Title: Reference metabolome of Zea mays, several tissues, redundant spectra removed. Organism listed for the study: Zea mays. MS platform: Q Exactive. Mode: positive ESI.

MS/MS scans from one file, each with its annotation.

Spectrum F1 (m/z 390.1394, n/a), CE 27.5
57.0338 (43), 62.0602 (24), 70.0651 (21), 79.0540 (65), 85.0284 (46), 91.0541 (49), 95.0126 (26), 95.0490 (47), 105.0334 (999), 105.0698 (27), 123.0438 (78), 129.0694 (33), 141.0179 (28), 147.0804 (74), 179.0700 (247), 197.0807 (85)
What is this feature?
Ion C16H24NO10+, likely [M+NH4]+ of C16H20O10; structure open.
Chance of each structure for C16H20O10 [M+NH4]+: O=C(OCC(O)COC1OC(C(=O)O)C(O)C(O)C1O)c1ccccc1, p=30%; O=C(OCC(CO)OC1OC(C(=O)O)C(O)C(O)C1O)c1ccccc1 (in silico), p=9%; not listed, p=61%
Annotated peaks: 57.0338: C3H5O+; 79.0540: C6H7+; 85.0284: C4H5O2+; 91.0541: C7H7+; 95.0490: C6H7O+; 105.0334: C7H5O+; 123.0438: C7H7O2+; 147.0804: C10H11O+; 179.0700: C10H11O3+; 197.0807: C10H13O4+

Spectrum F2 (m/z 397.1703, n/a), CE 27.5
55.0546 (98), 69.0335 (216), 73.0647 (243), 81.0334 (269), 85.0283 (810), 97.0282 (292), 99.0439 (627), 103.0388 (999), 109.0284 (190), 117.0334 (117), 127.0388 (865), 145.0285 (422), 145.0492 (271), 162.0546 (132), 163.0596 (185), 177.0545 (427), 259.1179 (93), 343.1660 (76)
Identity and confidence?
Ion C16H29O11+, likely [M+H]+ of C16H28O11; structure open.
Annotated peaks: 55.0546: C4H7+; 69.0335: C4H5O+; 73.0647: C4H9O+; 81.0334: C5H5O+; 85.0283: C4H5O2+; 97.0282: C5H5O2+; 99.0439: C5H7O2+; 103.0388: C4H7O3+; 109.0284: C6H5O2+; 117.0334: C8H5O+; 127.0388: C6H7O3+; 145.0285: C9H5O2+; 145.0492: C6H9O4+; 163.0596: C6H11O5+; 177.0545: C10H9O3+; 259.1179: C12H19O6+

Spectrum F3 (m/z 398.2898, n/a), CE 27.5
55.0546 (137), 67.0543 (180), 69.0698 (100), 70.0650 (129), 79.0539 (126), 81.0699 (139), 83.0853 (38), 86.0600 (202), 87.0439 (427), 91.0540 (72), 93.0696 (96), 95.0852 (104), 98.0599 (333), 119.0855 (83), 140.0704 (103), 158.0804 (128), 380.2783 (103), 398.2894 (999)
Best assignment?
Tentative composition C22H40NO5+.
Annotated peaks: 55.0546: C4H7+; 67.0543: C5H7+; 69.0698: C5H9+; 70.0650: C4H8N+; 79.0539: C6H7+; 81.0699: C6H9+; 83.0853: C6H11+; 86.0600: C4H8NO+; 87.0439: C4H7O2+; 91.0540: C7H7+; 93.0696: C7H9+; 95.0852: C7H11+; 98.0599: C5H8NO+; 119.0855: C9H11+; 140.0704: C7H10NO2+; 158.0804: C7H12NO3+; 380.2783: C22H38NO4+ (H2O lost); 398.2894: C22H40NO5+ precursor

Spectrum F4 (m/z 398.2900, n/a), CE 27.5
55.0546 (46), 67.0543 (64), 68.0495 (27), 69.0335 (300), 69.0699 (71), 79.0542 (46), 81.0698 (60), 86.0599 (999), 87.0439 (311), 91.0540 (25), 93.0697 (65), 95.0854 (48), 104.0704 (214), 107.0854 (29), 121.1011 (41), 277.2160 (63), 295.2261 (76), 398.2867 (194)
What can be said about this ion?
The ion is C22H40NO5+.
Annotated peaks: 55.0546: C4H7+; 67.0543: C5H7+; 69.0335: C4H5O+; 69.0699: C5H9+; 79.0542: C6H7+; 81.0698: C6H9+; 86.0599: C4H8NO+; 87.0439: C4H7O2+; 93.0697: C7H9+; 95.0854: C7H11+; 104.0704: C4H10NO2+; 121.1011: C9H13+; 277.2160: C18H29O2+; 295.2261: C18H31O3+; 398.2867: C22H40NO5+ precursor

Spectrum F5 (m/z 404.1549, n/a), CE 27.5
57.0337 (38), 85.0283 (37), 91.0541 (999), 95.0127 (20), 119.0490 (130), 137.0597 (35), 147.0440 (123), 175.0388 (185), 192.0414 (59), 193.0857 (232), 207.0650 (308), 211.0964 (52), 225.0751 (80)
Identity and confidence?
Ion C17H26NO10+, likely [M+NH4]+ of C17H22O10; structure open.
Chance of each structure for C17H22O10 [M+NH4]+: Sinapic acid O-glucoside, COc1cc(C=CC(=O)O)cc(OC)c1OC1OC(CO)C(O)C(O)C1O, p=49%; Sinapoylhexoside, COc1cc(C=CC(=O)OC2OC(CO)C(O)C(O)C2O)cc(OC)c1O, p=18%; not listed, p=33%
Annotated peaks: 91.0541: C7H7+; 119.0490: C8H7O+; 147.0440: C9H7O2+; 175.0388: C10H7O3+; 193.0857: C11H13O3+; 207.0650: C11H11O4+; 211.0964: C11H15O4+; 225.0751: C11H13O5+

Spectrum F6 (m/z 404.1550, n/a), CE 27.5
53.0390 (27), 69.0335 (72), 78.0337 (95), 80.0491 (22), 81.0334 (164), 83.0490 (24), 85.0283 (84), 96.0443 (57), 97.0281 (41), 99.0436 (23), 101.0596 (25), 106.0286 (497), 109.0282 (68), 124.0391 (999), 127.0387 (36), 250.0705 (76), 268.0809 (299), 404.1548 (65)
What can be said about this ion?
The ion is C17H26NO10+.
Annotated peaks: 69.0335: C4H5O+; 78.0337: C5H4N+; 81.0334: C5H5O+; 85.0283: C4H5O2+; 96.0443: C5H6NO+; 97.0281: C5H5O2+; 106.0286: C6H4NO+; 109.0282: C6H5O2+; 124.0391: C6H6NO2+; 268.0809: C12H14NO6+; 404.1548: C17H26NO10+ precursor

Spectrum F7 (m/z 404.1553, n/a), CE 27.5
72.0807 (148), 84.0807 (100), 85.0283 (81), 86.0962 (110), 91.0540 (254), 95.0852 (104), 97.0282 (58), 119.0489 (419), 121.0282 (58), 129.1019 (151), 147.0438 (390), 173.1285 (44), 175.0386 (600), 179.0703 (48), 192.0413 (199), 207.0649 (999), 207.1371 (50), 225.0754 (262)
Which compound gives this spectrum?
The ion is C17H26NO10+.
Annotated peaks: 85.0283: C4H5O2+; 91.0540: C7H7+; 95.0852: C7H11+; 97.0282: C5H5O2+; 119.0489: C8H7O+; 121.0282: C7H5O2+; 147.0438: C9H7O2+; 175.0386: C10H7O3+; 179.0703: C10H11O3+; 192.0413: C10H8O4+•; 207.0649: C11H11O4+; 207.1371: C13H19O2+; 225.0754: C11H13O5+

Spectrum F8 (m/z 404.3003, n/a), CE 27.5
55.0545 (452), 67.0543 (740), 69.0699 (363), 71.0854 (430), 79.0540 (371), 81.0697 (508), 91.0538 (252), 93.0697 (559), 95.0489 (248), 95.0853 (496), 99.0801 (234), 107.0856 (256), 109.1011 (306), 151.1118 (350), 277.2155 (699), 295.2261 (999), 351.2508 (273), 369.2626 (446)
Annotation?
Ion C21H42NO6+, likely [M+NH4]+ of C21H38O6; structure open.
Annotated peaks: 55.0545: C4H7+; 67.0543: C5H7+; 69.0699: C5H9+; 71.0854: C5H11+; 79.0540: C6H7+; 81.0697: C6H9+; 91.0538: C7H7+; 93.0697: C7H9+; 95.0489: C6H7O+; 95.0853: C7H11+; 99.0801: C6H11O+; 107.0856: C8H11+; 109.1011: C8H13+; 151.1118: C10H15O+; 277.2155: C18H29O2+; 295.2261: C18H31O3+; 369.2626: C21H37O5+ (H2O + NH3 lost)

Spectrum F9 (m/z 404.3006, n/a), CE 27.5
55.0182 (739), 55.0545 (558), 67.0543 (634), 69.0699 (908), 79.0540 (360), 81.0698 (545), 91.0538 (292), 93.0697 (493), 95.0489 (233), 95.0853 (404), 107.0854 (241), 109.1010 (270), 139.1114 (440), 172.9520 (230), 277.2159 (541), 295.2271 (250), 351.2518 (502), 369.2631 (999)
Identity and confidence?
Ion C21H42NO6+, likely [M+NH4]+ of C21H38O6; structure open.
Annotated peaks: 55.0182: C3H3O+; 55.0545: C4H7+; 67.0543: C5H7+; 69.0699: C5H9+; 79.0540: C6H7+; 81.0698: C6H9+; 91.0538: C7H7+; 93.0697: C7H9+; 95.0489: C6H7O+; 95.0853: C7H11+; 107.0854: C8H11+; 109.1010: C8H13+; 139.1114: C9H15O+; 277.2159: C18H29O2+; 295.2271: C18H31O3+; 351.2518: C21H35O4+ (2 H2O + NH3 lost); 369.2631: C21H37O5+ (H2O + NH3 lost)

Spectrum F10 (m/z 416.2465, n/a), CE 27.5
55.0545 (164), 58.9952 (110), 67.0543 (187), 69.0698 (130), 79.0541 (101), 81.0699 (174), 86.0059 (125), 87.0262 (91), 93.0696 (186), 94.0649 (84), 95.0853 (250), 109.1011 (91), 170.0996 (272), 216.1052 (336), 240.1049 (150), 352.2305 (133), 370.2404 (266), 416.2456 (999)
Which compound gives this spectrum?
Ion C21H38NO5S+, likely [M+H]+ of C21H37NO5S; structure open.
Annotated peaks: 55.0545: C4H7+; 58.9952: C2H3S+; 67.0543: C5H7+; 69.0698: C5H9+; 79.0541: C6H7+; 81.0699: C6H9+; 86.0059: C3H4NS+; 87.0262: C4H7S+; 93.0696: C7H9+; 94.0649: C6H8N+; 95.0853: C7H11+; 109.1011: C8H13+; 170.0996: C9H16NS+; 216.1052: C10H18NO2S+; 240.1049: C12H18NO2S+; 352.2305: C20H34NO2S+ (CH2O2 + H2O lost); 370.2404: C20H36NO3S+ (CH2O2 lost); 416.2456: C21H38NO5S+ precursor

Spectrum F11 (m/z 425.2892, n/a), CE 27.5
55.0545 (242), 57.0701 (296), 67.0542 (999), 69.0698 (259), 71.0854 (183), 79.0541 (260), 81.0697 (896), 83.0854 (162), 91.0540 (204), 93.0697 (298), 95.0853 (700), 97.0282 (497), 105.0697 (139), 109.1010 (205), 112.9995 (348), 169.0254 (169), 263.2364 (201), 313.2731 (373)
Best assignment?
The ion is C24H41O6+.
Annotated peaks: 55.0545: C4H7+; 57.0701: C4H9+; 67.0542: C5H7+; 69.0698: C5H9+; 71.0854: C5H11+; 79.0541: C6H7+; 81.0697: C6H9+; 83.0854: C6H11+; 91.0540: C7H7+; 93.0697: C7H9+; 95.0853: C7H11+; 97.0282: C5H5O2+; 105.0697: C8H9+; 109.1010: C8H13+; 263.2364: C18H31O+; 313.2731: C19H37O3+

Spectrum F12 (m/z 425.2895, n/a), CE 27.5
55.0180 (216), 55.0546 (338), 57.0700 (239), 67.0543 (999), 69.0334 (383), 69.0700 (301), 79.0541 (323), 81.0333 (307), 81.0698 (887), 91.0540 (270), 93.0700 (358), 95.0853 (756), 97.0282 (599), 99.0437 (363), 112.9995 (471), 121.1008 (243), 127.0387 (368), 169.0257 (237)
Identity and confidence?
The ion is C24H41O6+.
Annotated peaks: 55.0180: C3H3O+; 55.0546: C4H7+; 57.0700: C4H9+; 67.0543: C5H7+; 69.0334: C4H5O+; 69.0700: C5H9+; 79.0541: C6H7+; 81.0333: C5H5O+; 81.0698: C6H9+; 91.0540: C7H7+; 93.0700: C7H9+; 95.0853: C7H11+; 97.0282: C5H5O2+; 99.0437: C5H7O2+; 121.1008: C9H13+; 127.0387: C6H7O3+

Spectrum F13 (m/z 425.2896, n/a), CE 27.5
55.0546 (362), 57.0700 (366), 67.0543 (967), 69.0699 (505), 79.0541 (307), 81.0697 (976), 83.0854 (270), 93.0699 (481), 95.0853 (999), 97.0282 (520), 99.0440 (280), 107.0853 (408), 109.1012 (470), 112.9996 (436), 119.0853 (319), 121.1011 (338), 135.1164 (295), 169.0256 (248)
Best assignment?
The ion is C24H41O6+.
Annotated peaks: 55.0546: C4H7+; 57.0700: C4H9+; 67.0543: C5H7+; 69.0699: C5H9+; 79.0541: C6H7+; 81.0697: C6H9+; 83.0854: C6H11+; 93.0699: C7H9+; 95.0853: C7H11+; 97.0282: C5H5O2+; 99.0440: C5H7O2+; 107.0853: C8H11+; 109.1012: C8H13+; 119.0853: C9H11+; 121.1011: C9H13+; 135.1164: C10H15+

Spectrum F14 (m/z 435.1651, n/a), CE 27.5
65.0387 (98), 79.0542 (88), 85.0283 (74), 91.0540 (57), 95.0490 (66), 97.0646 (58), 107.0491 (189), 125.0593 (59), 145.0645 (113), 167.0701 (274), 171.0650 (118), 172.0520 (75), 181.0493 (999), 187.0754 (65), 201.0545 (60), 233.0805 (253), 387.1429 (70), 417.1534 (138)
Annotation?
Ion C22H27O9+, likely [M+H]+ of C22H26O9; structure open.
Chance of each structure for C22H26O9 [M+H]+: Ciwujiatone, COc1cc(C(=O)C2COC(c3cc(OC)c(O)c(OC)c3)C2CO)cc(OC)c1O, p=45%; not listed, p=55%
Annotated peaks: 65.0387: C5H5+; 79.0542: C6H7+; 85.0283: C4H5O2+; 91.0540: C7H7+; 95.0490: C6H7O+; 97.0646: C6H9O+; 107.0491: C7H7O+; 125.0593: C7H9O2+; 145.0645: C10H9O+; 167.0701: C9H11O3+; 171.0650: C8H11O4+; 181.0493: C9H9O4+; 187.0754: C12H11O2+; 201.0545: C12H9O3+; 233.0805: C13H13O4+; 387.1429: C21H23O7+ (CH4O2 lost); 417.1534: C22H25O8+ (H2O lost)

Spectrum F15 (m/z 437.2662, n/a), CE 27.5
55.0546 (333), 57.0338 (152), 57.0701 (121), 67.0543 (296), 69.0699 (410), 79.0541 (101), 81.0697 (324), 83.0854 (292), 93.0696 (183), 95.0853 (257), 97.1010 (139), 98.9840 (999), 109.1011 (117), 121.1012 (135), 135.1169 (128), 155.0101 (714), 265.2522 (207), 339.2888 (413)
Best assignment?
Tentative: LPA 18:1 (C21H41O7P, [M+H]+).
Annotated peaks: 81.0697: C6H9+; 83.0854: C6H11+; 93.0696: C7H9+; 95.0853: C7H11+; 97.1010: C7H13+; 98.9840: H4O4P+; 109.1011: C8H13+; 121.1012: C9H13+; 135.1169: C10H15+; 155.0101: C3H8O5P+; 265.2522: C18H33O+; 339.2888: C21H39O3+ (H3PO4 lost)

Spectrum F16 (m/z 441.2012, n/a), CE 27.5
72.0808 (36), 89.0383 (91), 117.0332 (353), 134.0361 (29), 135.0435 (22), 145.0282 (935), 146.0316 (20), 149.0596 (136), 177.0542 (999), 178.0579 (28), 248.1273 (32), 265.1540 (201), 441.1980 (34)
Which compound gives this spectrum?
C24H28N2O6, [M+H]+: Diferuloyl putrescine or an isomer (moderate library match). COc1cc(C=CC(=O)NCCCCNC(=O)C=Cc2ccc(O)c(OC)c2)ccc1O.
Annotated peaks: 117.0332: C8H5O+; 145.0282: C9H5O2+; 149.0596: C9H9O2+; 177.0542: C10H9O3+; 248.1273: C14H18NO3+; 265.1540: C14H21N2O3+; 441.1980: C24H29N2O6+ precursor

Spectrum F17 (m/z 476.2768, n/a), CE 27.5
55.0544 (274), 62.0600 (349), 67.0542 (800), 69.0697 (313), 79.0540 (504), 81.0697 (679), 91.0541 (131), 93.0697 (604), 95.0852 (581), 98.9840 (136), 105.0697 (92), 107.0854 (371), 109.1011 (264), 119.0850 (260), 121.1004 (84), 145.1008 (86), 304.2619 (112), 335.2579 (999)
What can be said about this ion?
[M+H]+ of LPE 18:3, C23H42NO7P (rule-based lipid annotation).
Annotated peaks: 55.0544: C4H7+; 62.0600: C2H8NO+; 67.0542: C5H7+; 69.0697: C5H9+; 79.0540: C6H7+; 81.0697: C6H9+; 91.0541: C7H7+; 93.0697: C7H9+; 95.0852: C7H11+; 98.9840: H4O4P+; 105.0697: C8H9+; 107.0854: C8H11+; 109.1011: C8H13+; 119.0850: C9H11+; 121.1004: C9H13+; 145.1008: C11H13+; 335.2579: C21H35O3+

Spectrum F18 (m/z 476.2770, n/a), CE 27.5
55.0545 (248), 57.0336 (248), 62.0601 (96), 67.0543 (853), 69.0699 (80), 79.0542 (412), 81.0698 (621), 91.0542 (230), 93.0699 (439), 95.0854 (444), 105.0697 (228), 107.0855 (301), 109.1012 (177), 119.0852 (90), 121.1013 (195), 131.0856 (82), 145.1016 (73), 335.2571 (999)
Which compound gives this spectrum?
Level 3: LPE 18:3 | C23H42NO7P | [M+H]+.
Annotated peaks: 55.0545: C4H7+; 57.0336: C3H5O+; 62.0601: C2H8NO+; 67.0543: C5H7+; 69.0699: C5H9+; 79.0542: C6H7+; 81.0698: C6H9+; 91.0542: C7H7+; 93.0699: C7H9+; 95.0854: C7H11+; 105.0697: C8H9+; 107.0855: C8H11+; 109.1012: C8H13+; 119.0852: C9H11+; 121.1013: C9H13+; 131.0856: C10H11+; 145.1016: C11H13+; 335.2571: C21H35O3+

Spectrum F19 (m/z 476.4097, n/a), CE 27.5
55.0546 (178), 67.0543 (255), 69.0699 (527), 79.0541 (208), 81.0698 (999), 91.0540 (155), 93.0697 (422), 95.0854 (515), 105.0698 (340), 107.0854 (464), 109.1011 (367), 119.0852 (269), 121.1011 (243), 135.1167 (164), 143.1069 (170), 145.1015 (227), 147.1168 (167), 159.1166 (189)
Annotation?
Ion C30H54NO3+, likely [M+NH4]+ of C30H50O3; structure open.
Annotated peaks: 55.0546: C4H7+; 67.0543: C5H7+; 69.0699: C5H9+; 79.0541: C6H7+; 81.0698: C6H9+; 91.0540: C7H7+; 93.0697: C7H9+; 95.0854: C7H11+; 105.0698: C8H9+; 107.0854: C8H11+; 109.1011: C8H13+; 119.0852: C9H11+; 121.1011: C9H13+; 135.1167: C10H15+; 143.1069: C8H15O2+; 145.1015: C11H13+; 147.1168: C11H15+; 159.1166: C12H15+

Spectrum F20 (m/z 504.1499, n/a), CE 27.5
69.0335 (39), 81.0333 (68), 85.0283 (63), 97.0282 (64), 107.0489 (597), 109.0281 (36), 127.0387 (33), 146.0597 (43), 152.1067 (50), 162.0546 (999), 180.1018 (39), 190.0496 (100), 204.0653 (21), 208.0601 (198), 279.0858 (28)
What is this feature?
Tentative composition C24H26NO11+.
Annotated peaks: 81.0333: C5H5O+; 85.0283: C4H5O2+; 97.0282: C5H5O2+; 107.0489: C7H7O+; 146.0597: C9H8NO+; 152.1067: C9H14NO+; 162.0546: C9H8NO2+; 190.0496: C10H8NO3+; 208.0601: C10H10NO4+

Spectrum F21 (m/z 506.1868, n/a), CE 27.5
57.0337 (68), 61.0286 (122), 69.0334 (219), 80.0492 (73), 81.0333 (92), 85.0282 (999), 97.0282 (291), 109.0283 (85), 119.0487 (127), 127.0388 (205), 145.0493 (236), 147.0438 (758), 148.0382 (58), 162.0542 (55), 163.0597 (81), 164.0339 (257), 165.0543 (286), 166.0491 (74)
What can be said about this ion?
The ion is C21H32NO13+.
Annotated peaks: 57.0337: C3H5O+; 61.0286: C2H5O2+; 69.0334: C4H5O+; 81.0333: C5H5O+; 85.0282: C4H5O2+; 97.0282: C5H5O2+; 109.0283: C6H5O2+; 119.0487: C8H7O+; 127.0388: C6H7O3+; 145.0493: C6H9O4+; 147.0438: C9H7O2+; 162.0542: C9H8NO2+; 163.0597: C6H11O5+; 164.0339: C8H6NO3+; 165.0543: C9H9O3+; 166.0491: C8H8NO3+

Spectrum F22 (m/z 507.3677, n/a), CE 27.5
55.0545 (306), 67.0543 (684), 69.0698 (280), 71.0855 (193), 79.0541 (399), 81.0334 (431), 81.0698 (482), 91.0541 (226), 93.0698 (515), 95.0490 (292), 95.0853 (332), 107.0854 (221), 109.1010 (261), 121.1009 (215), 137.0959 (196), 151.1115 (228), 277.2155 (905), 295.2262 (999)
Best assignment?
The ion is C30H51O6+.
Annotated peaks: 55.0545: C4H7+; 67.0543: C5H7+; 69.0698: C5H9+; 71.0855: C5H11+; 79.0541: C6H7+; 81.0334: C5H5O+; 81.0698: C6H9+; 91.0541: C7H7+; 93.0698: C7H9+; 95.0490: C6H7O+; 95.0853: C7H11+; 107.0854: C8H11+; 109.1010: C8H13+; 121.1009: C9H13+; 137.0959: C9H13O+; 151.1115: C10H15O+; 277.2155: C18H29O2+; 295.2262: C18H31O3+

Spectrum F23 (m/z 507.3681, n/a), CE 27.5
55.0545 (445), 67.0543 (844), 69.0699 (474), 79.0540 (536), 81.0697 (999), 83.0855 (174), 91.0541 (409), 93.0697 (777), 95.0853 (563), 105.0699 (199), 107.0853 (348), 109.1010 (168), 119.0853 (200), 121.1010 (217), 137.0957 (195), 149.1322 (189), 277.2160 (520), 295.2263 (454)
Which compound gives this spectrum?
The ion is C30H51O6+.
Annotated peaks: 55.0545: C4H7+; 67.0543: C5H7+; 69.0699: C5H9+; 79.0540: C6H7+; 81.0697: C6H9+; 83.0855: C6H11+; 91.0541: C7H7+; 93.0697: C7H9+; 95.0853: C7H11+; 105.0699: C8H9+; 107.0853: C8H11+; 109.1010: C8H13+; 119.0853: C9H11+; 121.1010: C9H13+; 137.0957: C9H13O+; 149.1322: C11H17+; 277.2160: C18H29O2+; 295.2263: C18H31O3+

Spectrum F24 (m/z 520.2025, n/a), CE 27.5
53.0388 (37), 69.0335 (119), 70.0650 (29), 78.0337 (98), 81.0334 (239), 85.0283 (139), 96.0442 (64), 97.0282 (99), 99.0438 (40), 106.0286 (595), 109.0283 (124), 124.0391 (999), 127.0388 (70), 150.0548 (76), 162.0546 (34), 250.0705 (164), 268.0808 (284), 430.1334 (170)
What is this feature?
The ion is C22H34NO13+.
Annotated peaks: 69.0335: C4H5O+; 78.0337: C5H4N+; 81.0334: C5H5O+; 85.0283: C4H5O2+; 96.0442: C5H6NO+; 97.0282: C5H5O2+; 99.0438: C5H7O2+; 106.0286: C6H4NO+; 109.0283: C6H5O2+; 124.0391: C6H6NO2+; 127.0388: C6H7O3+; 150.0548: C8H8NO2+; 250.0705: C12H12NO5+; 268.0808: C12H14NO6+; 430.1334: C18H24NO11+ (C4H10O2 lost)

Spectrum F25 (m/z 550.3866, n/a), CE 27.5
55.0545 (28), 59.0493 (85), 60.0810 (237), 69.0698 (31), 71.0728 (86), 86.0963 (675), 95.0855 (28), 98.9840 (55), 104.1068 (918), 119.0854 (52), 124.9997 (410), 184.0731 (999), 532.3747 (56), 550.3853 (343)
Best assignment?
Fragments are those of a lysophosphatidylcholine. Mass fits LPC 20:1, C28H56NO7P, as [M+H]+.
Annotated peaks: 59.0493: C3H7O+; 60.0810: C3H10N+; 86.0963: C5H12N+; 98.9840: H4O4P+; 104.1068: C5H14NO+; 119.0854: C9H11+; 124.9997: C2H6O4P+; 184.0731: C5H15NO4P+; 532.3747: C28H55NO6P+ (H2O lost); 550.3853: C28H57NO7P+ precursor

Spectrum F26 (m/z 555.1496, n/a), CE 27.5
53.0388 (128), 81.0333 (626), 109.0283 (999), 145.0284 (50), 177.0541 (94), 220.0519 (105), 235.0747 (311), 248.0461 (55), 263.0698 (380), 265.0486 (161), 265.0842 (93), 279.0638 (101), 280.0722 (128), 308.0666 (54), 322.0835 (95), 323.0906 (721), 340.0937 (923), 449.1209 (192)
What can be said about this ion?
Level 4: C28H26O12 | [M+H]+.
Annotated peaks: 53.0388: C4H5+; 81.0333: C5H5O+; 109.0283: C6H5O2+; 145.0284: C9H5O2+; 177.0541: C10H9O3+; 220.0519: C15H8O2+•; 235.0747: C16H11O2+; 263.0698: C17H11O3+; 265.0486: C16H9O4+; 279.0638: C17H11O4+; 280.0722: C17H12O4+•; 323.0906: C19H15O5+; 340.0937: C19H16O6+•; 449.1209: C25H21O8+

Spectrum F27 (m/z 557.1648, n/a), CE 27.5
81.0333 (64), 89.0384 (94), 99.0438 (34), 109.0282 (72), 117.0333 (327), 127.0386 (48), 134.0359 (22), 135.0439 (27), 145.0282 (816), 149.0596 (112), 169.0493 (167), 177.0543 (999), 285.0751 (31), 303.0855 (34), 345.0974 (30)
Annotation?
The ion is C28H29O12+.
Annotated peaks: 81.0333: C5H5O+; 89.0384: C7H5+; 109.0282: C6H5O2+; 117.0333: C8H5O+; 127.0386: C6H7O3+; 145.0282: C9H5O2+; 149.0596: C9H9O2+; 169.0493: C8H9O4+; 177.0543: C10H9O3+

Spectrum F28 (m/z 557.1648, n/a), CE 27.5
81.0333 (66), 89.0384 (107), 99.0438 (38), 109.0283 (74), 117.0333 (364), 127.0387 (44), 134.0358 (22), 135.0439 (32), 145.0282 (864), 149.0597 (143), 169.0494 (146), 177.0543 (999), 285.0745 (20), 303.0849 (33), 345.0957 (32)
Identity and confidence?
The ion is C28H29O12+.
Annotated peaks: 81.0333: C5H5O+; 89.0384: C7H5+; 109.0283: C6H5O2+; 117.0333: C8H5O+; 127.0387: C6H7O3+; 145.0282: C9H5O2+; 149.0597: C9H9O2+; 169.0494: C8H9O4+; 177.0543: C10H9O3+

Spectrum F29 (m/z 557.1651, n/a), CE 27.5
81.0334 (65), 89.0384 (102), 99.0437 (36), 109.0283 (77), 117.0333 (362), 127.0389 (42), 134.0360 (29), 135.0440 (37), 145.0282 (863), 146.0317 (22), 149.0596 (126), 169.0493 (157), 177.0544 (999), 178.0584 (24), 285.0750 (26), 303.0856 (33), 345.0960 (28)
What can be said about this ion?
The ion is C28H29O12+.
Annotated peaks: 81.0334: C5H5O+; 89.0384: C7H5+; 109.0283: C6H5O2+; 117.0333: C8H5O+; 127.0389: C6H7O3+; 145.0282: C9H5O2+; 149.0596: C9H9O2+; 169.0493: C8H9O4+; 177.0544: C10H9O3+
